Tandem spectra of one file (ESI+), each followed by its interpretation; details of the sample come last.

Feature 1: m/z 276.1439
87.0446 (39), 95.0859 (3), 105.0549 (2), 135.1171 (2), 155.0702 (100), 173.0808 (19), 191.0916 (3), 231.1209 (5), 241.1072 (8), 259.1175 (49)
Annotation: Ion formula C12H22NO6+; adduct and structure open. Observed at 6.8 min.

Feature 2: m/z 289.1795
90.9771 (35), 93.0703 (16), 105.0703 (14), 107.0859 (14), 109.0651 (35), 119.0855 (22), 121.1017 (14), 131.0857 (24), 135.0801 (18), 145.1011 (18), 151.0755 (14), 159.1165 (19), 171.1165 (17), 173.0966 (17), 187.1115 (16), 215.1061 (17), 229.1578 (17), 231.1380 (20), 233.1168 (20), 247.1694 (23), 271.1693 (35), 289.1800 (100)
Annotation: Assigned ions: 271.1693 C18H23O2+, 247.1694 C16H23O2+, 131.0857 C10H11+, 109.0651 C7H9O+. Ion formula C18H25O3+; adduct and structure open. Observed at 6.8 min.

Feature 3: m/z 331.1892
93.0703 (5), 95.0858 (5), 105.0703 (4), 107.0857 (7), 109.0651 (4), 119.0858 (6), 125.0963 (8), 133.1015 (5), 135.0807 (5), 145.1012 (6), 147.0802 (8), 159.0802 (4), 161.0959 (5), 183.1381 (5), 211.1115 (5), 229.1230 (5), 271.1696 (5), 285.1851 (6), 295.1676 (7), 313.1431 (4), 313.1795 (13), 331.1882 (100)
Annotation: Unassigned. Observed at 6.8 min.

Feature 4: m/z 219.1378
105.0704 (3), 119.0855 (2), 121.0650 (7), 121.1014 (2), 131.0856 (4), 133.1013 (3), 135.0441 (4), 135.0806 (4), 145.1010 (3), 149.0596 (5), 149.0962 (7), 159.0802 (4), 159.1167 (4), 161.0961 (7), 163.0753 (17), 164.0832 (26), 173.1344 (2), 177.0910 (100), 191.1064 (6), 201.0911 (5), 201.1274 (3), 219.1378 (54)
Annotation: Main product ions: 177.0910 C11H13O2+, 163.0753 C10H11O2+, 149.0962 C10H13O+. Ion formula C14H19O2+; adduct and structure open. Observed at 6.9 min.

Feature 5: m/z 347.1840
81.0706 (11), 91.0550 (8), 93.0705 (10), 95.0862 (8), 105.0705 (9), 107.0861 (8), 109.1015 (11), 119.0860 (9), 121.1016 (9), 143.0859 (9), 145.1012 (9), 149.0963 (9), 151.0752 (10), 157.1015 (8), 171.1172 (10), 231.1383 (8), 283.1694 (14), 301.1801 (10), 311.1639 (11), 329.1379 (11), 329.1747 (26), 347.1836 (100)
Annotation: Not annotated. Observed at 6.9 min.

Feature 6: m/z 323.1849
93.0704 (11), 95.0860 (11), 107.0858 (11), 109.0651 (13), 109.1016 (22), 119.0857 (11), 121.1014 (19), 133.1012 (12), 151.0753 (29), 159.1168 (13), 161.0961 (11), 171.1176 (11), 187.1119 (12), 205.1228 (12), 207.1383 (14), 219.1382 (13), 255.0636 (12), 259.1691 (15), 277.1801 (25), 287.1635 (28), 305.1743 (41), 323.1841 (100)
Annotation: Fragments: 305.1743 C18H25O4+, 277.1801 C17H25O3+, 151.0753 C9H11O2+, 109.1016 C8H13+. Ion formula C18H27O5+; adduct and structure open. Observed at 6.9 min.
Candidates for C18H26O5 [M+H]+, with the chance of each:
- CC=CCC1C(=O)OC2OC3(C)CCC4C(C)CCC1C24OO3: 0.21
- C=C1COC2OC3OC4(C)CCC5C(C)CCC(C12C)C35OO4: 0.07
- C=CCC1(C)C(=O)OC2OC3(C)CCC4C(C)CCC1C24OO3: 0.04
- not listed: 0.68

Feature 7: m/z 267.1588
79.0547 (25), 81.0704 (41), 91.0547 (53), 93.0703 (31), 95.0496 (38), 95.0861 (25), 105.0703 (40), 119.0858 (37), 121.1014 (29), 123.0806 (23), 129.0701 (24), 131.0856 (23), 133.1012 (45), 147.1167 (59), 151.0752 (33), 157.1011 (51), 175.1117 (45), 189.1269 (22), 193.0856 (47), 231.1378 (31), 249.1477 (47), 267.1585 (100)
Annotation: Ion formula C15H23O4+; adduct and structure open. Observed at 7.0 min.

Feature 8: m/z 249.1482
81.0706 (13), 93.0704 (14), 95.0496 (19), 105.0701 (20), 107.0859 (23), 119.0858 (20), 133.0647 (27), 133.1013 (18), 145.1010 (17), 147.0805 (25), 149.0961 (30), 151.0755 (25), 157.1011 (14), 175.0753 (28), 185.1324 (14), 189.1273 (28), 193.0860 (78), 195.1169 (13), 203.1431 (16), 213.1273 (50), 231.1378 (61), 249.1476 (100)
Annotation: Ion formula C15H21O3+; adduct and structure open. Observed at 7.0 min.

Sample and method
Source given for the study: environmental samples
MS platform: Q Exactive
Preparation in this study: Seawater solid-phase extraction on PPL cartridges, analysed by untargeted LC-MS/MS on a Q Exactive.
Material: coastal sea water DOM
Extract: PPL solid-phase extraction
Study: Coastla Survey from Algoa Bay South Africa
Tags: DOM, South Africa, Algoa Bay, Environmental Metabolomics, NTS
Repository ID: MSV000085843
